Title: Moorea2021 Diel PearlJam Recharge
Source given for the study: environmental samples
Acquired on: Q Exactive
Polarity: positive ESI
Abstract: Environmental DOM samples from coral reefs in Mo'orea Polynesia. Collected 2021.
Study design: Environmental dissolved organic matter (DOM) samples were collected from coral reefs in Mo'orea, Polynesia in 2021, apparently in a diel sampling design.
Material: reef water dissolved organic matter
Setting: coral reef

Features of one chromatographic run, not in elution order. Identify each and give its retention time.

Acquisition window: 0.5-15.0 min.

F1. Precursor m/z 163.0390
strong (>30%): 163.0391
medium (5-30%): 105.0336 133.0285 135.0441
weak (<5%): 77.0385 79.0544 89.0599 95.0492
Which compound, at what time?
Ion formula C9H7O3+; adduct and structure open. Eluted at 426 s.
Fragment ions: m/z 163.0391 C9H7O3+ precursor; m/z 135.0441 C8H7O2+; m/z 133.0285 C8H5O2+; m/z 105.0336 C7H5O+; m/z 79.0544 C6H7+

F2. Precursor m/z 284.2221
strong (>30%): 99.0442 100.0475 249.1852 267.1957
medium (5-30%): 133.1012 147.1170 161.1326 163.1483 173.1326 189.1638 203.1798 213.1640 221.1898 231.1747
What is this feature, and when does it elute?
Ion formula C16H30NO3+; adduct and structure open. Eluted at 499 s.
Fragment ions: m/z 267.1957 C16H27O3+; m/z 249.1852 C16H25O2+; m/z 231.1747 C16H23O+; m/z 221.1898 C15H25O+; m/z 213.1640 C16H21+; m/z 203.1798 C15H23+; m/z 189.1638 C14H21+; m/z 173.1326 C13H17+; m/z 163.1483 C12H19+; m/z 147.1170 C11H15+; m/z 133.1012 C10H13+; m/z 99.0442 C5H7O2+

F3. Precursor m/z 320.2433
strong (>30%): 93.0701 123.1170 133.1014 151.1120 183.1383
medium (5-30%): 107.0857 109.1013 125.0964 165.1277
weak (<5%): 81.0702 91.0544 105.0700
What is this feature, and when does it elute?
Ion formula C16H34NO5+; adduct and structure open. Eluted at 452 s.
Fragment ions: m/z 165.1277 C11H17O+; m/z 151.1120 C10H15O+; m/z 133.1014 C10H13+; m/z 125.0964 C8H13O+; m/z 123.1170 C9H15+; m/z 109.1013 C8H13+; m/z 107.0857 C8H11+; m/z 93.0701 C7H9+; m/z 81.0702 C6H9+

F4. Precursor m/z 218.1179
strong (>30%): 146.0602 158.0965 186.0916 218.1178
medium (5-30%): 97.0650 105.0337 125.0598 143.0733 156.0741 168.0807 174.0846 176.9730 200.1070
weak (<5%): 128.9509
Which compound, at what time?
C13H16NO2+; most likely C13H15NO2 as [M+H]+. No structure assigned. Eluted at 471 s.
Fragment ions: m/z 218.1178 C13H16NO2+ precursor; m/z 200.1070 C13H14NO+; m/z 186.0916 C12H12NO+; m/z 168.0807 C12H10N+; m/z 158.0965 C11H12N+; m/z 146.0602 C9H8NO+; m/z 125.0598 C7H9O2+; m/z 105.0337 C7H5O+; m/z 97.0650 C6H9O+

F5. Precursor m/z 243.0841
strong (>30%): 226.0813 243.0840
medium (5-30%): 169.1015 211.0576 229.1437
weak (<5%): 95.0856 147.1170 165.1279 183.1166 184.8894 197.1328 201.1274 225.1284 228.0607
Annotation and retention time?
Ion formula C15H15OS+; adduct and structure open. Eluted at 545 s.
Fragment ions: m/z 243.0840 C15H15OS+ precursor; m/z 226.0813 C15H14S+•; m/z 211.0576 C14H11S+; m/z 169.1015 C13H13+

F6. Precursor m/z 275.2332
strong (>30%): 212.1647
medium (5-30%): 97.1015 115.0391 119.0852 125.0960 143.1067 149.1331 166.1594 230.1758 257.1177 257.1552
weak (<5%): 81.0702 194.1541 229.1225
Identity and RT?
Ion formula C14H31N2O3+; adduct and structure open. Eluted at 404 s.
Fragment ions: m/z 230.1758 C12H24NO3+; m/z 212.1647 C12H22NO2+; m/z 194.1541 C12H20NO+; m/z 166.1594 C11H20N+; m/z 149.1331 C11H17+; m/z 143.1067 C8H15O2+; m/z 125.0960 C8H13O+; m/z 119.0852 C9H11+; m/z 115.0391 C5H7O3+; m/z 97.1015 C7H13+; m/z 81.0702 C6H9+
Possible structures for C14H27NO3 [M+NH4]+ (probability): 0.23 12-(dimethylamino)-12-oxododecanoic acid, CN(C)C(=O)CCCCCCCCCCC(=O)O; 0.21 12-(ethylamino)-12-oxododecanoic acid, CCNC(=O)CCCCCCCCCCC(=O)O; 0.03 N-Lauroylglycine, CCCCCCCCCCCC(=O)NCC(=O)O; 0.53 other

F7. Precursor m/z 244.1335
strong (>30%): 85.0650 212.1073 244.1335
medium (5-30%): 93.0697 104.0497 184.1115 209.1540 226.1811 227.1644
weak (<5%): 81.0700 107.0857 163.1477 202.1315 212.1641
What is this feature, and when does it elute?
Ion formula C15H18NO2+; adduct and structure open. Eluted at 529 s.
Fragment ions: m/z 244.1335 C15H18NO2+ precursor; m/z 212.1073 C14H14NO+; m/z 184.1115 C13H14N+; m/z 107.0857 C8H11+; m/z 104.0497 C7H6N+; m/z 93.0697 C7H9+; m/z 85.0650 C5H9O+; m/z 81.0700 C6H9+

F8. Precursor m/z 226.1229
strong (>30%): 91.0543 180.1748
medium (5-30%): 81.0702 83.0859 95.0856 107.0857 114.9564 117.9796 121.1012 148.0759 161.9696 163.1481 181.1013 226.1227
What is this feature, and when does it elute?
Ion formula C15H16NO+; adduct and structure open. Eluted at 550 s.
Fragment ions: m/z 226.1227 C15H16NO+ precursor; m/z 181.1013 C14H13+; m/z 148.0759 C9H10NO+; m/z 121.1012 C9H13+; m/z 107.0857 C8H11+; m/z 95.0856 C7H11+; m/z 91.0543 C7H7+; m/z 83.0859 C6H11+; m/z 81.0702 C6H9+

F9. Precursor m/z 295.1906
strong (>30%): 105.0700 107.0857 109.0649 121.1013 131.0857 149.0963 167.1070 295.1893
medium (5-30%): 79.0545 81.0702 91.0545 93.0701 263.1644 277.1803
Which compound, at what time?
Ion formula C17H27O4+; adduct and structure open. Eluted at 555 s.
Fragment ions: m/z 295.1893 C17H27O4+ precursor; m/z 277.1803 C17H25O3+; m/z 263.1644 C16H23O3+; m/z 167.1070 C10H15O2+; m/z 149.0963 C10H13O+; m/z 131.0857 C10H11+; m/z 121.1013 C9H13+; m/z 109.0649 C7H9O+; m/z 107.0857 C8H11+; m/z 105.0700 C8H9+; m/z 93.0701 C7H9+; m/z 91.0545 C7H7+; m/z 81.0702 C6H9+; m/z 79.0545 C6H7+
